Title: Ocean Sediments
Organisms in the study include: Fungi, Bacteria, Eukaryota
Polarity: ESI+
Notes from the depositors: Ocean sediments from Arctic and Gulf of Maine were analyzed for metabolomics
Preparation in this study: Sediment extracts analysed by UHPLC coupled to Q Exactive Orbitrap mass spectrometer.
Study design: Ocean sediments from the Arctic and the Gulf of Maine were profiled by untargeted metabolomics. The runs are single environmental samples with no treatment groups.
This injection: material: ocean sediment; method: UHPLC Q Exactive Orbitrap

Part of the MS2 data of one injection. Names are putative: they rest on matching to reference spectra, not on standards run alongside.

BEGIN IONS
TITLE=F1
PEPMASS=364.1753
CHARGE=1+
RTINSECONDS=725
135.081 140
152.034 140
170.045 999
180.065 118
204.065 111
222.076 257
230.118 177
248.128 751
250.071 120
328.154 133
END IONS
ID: Likely formula C19H25NO6 ([M+H]+, ion C19H26NO6+). Estimated probability 0.95.
Annotated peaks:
135.081: C9H11O+
152.034: C7H6NO3+
170.045: C7H8NO4+
180.065: C9H10NO3+
204.065: C11H10NO3+
222.076: C11H12NO4+
230.118: C14H16NO2+
248.128: C14H18NO3+
250.071: C12H12NO5+
328.154: C19H22NO4+

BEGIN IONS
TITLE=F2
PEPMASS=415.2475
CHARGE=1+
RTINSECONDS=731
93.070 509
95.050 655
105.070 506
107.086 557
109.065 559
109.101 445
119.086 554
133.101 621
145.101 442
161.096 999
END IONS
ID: The ion is C25H35O5+. Estimated probability 0.98.
Annotated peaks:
93.070: C7H9+
95.050: C6H7O+
105.070: C8H9+
107.086: C8H11+
109.065: C7H9O+
109.101: C8H13+
119.086: C9H11+
133.101: C10H13+
145.101: C11H13+
161.096: C11H13O+

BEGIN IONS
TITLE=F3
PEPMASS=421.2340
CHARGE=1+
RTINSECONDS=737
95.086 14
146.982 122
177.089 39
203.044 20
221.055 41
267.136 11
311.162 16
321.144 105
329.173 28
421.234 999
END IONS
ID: Likely formula C18H39O7P ([M+Na]+, ion C18H39NaO7P+). Estimated probability 0.93.
Annotated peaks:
95.086: C7H11+
146.982: C2H5NaO4P+
203.044: C6H13NaO4P+
221.055: C6H15NaO5P+
267.136: C11H24O5P+
311.162: C13H28O6P+
321.144: C12H27NaO6P+
329.173: C13H30O7P+
421.234: C18H39NaO7P+ (precursor)
Ranked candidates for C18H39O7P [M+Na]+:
Tri(butoxyethyl)phosphate, CCCCOCCOP(=O)(OCCOCCCC)OCCOCCCC (0.16)
none of these (0.84)

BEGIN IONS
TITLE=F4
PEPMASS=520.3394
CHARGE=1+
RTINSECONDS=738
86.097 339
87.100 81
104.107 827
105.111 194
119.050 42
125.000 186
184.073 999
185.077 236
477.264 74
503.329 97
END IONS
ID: Fragments are those of a lysophosphatidylcholine. Mass fits LPC 18:2, C26H50NO7P, as [M+H]+.
Annotated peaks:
86.097: C5H12N+
104.107: C5H14NO+
119.050: C8H7O+
125.000: C2H6O4P+
184.073: C5H15NO4P+

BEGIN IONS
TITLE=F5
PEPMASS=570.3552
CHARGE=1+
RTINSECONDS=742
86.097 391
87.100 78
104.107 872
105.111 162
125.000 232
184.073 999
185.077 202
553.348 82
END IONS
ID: Lipid: LPC 22:5 (C30H52NO7P, [M+H]+).
Annotated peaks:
86.097: C5H12N+
104.107: C5H14NO+
125.000: C2H6O4P+
184.073: C5H15NO4P+

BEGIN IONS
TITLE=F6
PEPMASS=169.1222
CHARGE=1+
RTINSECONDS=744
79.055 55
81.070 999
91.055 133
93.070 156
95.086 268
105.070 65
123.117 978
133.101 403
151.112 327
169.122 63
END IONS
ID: Likely formula C10H16O2 ([M+H]+, ion C10H17O2+). Estimated probability 0.79.
Annotated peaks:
79.055: C6H7+
81.070: C6H9+
91.055: C7H7+
93.070: C7H9+
95.086: C7H11+
105.070: C8H9+
123.117: C9H15+
133.101: C10H13+
151.112: C10H15O+
169.122: C10H17O2+ (precursor)
Ranked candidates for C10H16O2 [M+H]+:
Chrysanthemic acid, CC(C)=CC1C(C(=O)O)C1(C)C (0.05)
CC1COC(=O)C2C(C)CCC12 (0.05)
none of these (0.90)

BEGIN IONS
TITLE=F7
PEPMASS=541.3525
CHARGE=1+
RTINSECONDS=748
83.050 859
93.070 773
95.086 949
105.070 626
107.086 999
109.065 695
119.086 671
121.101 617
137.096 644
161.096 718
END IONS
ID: The ion is C33H49O6+. Estimated probability 0.98.
Annotated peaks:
83.050: C5H7O+
93.070: C7H9+
95.086: C7H11+
105.070: C8H9+
107.086: C8H11+
109.065: C7H9O+
119.086: C9H11+
121.101: C9H13+
137.096: C9H13O+
161.096: C11H13O+

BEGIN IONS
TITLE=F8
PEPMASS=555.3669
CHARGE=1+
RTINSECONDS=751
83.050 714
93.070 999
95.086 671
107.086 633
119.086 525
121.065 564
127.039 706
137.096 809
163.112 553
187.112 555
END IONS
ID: The ion is C34H51O6+. Estimated probability 0.96.
Annotated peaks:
83.050: C5H7O+
93.070: C7H9+
95.086: C7H11+
107.086: C8H11+
119.086: C9H11+
121.065: C8H9O+
127.039: C6H7O3+
137.096: C9H13O+
163.112: C11H15O+
187.112: C13H15O+

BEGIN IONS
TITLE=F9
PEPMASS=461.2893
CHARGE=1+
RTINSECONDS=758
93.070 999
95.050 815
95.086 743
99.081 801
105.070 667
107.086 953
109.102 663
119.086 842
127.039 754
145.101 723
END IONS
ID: The ion is C27H41O6+. Estimated probability 0.96.
Annotated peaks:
93.070: C7H9+
95.050: C6H7O+
95.086: C7H11+
99.081: C6H11O+
105.070: C8H9+
107.086: C8H11+
109.102: C8H13+
119.086: C9H11+
127.039: C6H7O3+
145.101: C11H13+

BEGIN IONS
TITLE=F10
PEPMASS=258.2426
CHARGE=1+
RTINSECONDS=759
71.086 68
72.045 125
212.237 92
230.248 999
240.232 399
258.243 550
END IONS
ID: Likely formula C15H31NO2 ([M+H]+, ion C15H32NO2+). Estimated probability 0.93.
Annotated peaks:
71.086: C5H11+
72.045: C3H6NO+
212.237: C14H30N+
230.248: C14H32NO+
240.232: C15H30NO+
258.243: C15H32NO2+ (precursor)

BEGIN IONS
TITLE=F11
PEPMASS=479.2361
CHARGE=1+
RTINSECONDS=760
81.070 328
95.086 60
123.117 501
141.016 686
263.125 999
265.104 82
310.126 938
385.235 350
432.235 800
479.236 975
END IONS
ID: Likely formula C22H36N2O8 ([M+Na]+, ion C22H36N2NaO8+). Class: Prenol lipids. Estimated probability 0.92.
Annotated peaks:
81.070: C6H9+
95.086: C7H11+
123.117: C9H15+
141.016: C4H6NaO4+
265.104: C9H17N2O7+
310.126: C13H21NNaO6+
385.235: C19H33N2O6+
479.236: C22H36N2NaO8+ (precursor)

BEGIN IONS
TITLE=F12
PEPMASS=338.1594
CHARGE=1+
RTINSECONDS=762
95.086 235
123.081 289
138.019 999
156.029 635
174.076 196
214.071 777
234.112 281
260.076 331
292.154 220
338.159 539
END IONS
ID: Likely formula C17H23NO6 ([M+H]+, ion C17H24NO6+). Estimated probability 0.84.
Annotated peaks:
95.086: C7H11+
123.081: C8H11O+
138.019: C6H4NO3+
156.029: C6H6NO4+
174.076: C7H12NO4+
214.071: C9H12NO5+
234.112: C13H16NO3+
292.154: C16H22NO4+
338.159: C17H24NO6+ (precursor)
Ranked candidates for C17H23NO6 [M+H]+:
CCCC=CC=CC(O)=C1C(=O)C(CC(C)(O)C(=O)O)N(C)C1=O (in silico) (0.15)
CCCC=CC=CC(O)=C1C(=O)NC(CC(O)(CC)C(=O)O)C1=O (in silico) (0.05)
none of these (0.80)

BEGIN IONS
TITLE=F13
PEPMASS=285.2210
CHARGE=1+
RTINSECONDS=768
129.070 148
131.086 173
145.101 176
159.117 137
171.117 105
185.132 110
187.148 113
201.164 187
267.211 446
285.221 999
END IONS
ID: The ion is C20H29O+. Class: Fatty Acyls. Estimated probability 1.00.
Annotated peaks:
129.070: C10H9+
131.086: C10H11+
145.101: C11H13+
159.117: C12H15+
171.117: C13H15+
185.132: C14H17+
187.148: C14H19+
201.164: C15H21+
267.211: C20H27+
285.221: C20H29O+ (precursor)

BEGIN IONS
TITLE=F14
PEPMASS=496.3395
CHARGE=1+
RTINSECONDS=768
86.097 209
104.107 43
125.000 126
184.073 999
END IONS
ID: lysophosphatidylcholine; LPC 16:0; C24H50NO7P; [M+H]+.
Annotated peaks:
86.097: C5H12N+
104.107: C5H14NO+
125.000: C2H6O4P+
184.073: C5H15NO4P+

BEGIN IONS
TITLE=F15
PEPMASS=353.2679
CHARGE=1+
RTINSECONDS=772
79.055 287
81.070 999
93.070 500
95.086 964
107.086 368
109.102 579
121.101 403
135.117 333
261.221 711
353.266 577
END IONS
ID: MG 18:3, C21H36O4, [M+H]+ (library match).
Annotated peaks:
79.055: C6H7+
81.070: C6H9+
93.070: C7H9+
95.086: C7H11+
107.086: C8H11+
109.102: C8H13+
121.101: C9H13+
135.117: C10H15+
261.221: C18H29O+
353.266: C21H37O4+ (precursor)

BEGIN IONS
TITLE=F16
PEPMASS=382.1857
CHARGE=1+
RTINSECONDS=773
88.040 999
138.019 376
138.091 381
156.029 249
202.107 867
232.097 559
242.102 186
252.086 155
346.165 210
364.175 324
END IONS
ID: Likely formula C19H27NO7 ([M+H]+, ion C19H28NO7+). Estimated probability 0.98.
Annotated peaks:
88.040: C3H6NO2+
138.019: C6H4NO3+
138.091: C8H12NO+
156.029: C6H6NO4+
202.107: C9H16NO4+
232.097: C13H14NO3+
242.102: C11H16NO5+
252.086: C12H14NO5+
346.165: C19H24NO5+
364.175: C19H26NO6+

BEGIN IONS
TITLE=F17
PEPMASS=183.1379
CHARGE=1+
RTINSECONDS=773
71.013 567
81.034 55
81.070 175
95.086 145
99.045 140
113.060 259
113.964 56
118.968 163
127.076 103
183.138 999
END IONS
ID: Likely formula C11H18O2 ([M+H]+, ion C11H19O2+). Estimated probability 0.97.
Annotated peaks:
71.013: C3H3O2+
81.034: C5H5O+
81.070: C6H9+
95.086: C7H11+
99.045: C5H7O2+
113.060: C6H9O2+
127.076: C7H11O2+
183.138: C11H19O2+ (precursor)
Ranked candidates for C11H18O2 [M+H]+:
2-hexyl-2,3-dihydropyran-4-one, CCCCCCC1CC(=O)C=CO1 (0.14)
none of these (0.86)

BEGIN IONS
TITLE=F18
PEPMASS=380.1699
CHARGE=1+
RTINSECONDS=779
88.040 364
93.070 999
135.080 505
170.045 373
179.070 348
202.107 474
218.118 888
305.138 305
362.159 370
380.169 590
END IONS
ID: Likely formula C19H25NO7 ([M+H]+, ion C19H26NO7+). Estimated probability 0.77.
Annotated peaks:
88.040: C3H6NO2+
93.070: C7H9+
135.080: C9H11O+
170.045: C7H8NO4+
179.070: C10H11O3+
202.107: C9H16NO4+
218.118: C13H16NO2+
305.138: C17H21O5+
380.169: C19H26NO7+ (precursor)

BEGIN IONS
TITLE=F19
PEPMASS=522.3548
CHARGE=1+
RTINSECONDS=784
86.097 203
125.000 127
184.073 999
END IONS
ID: Level 3: LPC 18:1 | C26H52NO7P | [M+H]+.
Annotated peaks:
86.097: C5H12N+
125.000: C2H6O4P+
184.073: C5H15NO4P+

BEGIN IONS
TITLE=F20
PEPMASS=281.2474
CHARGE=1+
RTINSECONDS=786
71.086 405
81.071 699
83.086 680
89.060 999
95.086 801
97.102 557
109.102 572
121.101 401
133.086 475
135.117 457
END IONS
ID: The ion is C18H33O2+. Estimated probability 0.99.
Annotated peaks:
71.086: C5H11+
81.071: C6H9+
83.086: C6H11+
95.086: C7H11+
97.102: C7H13+
109.102: C8H13+
121.101: C9H13+
135.117: C10H15+
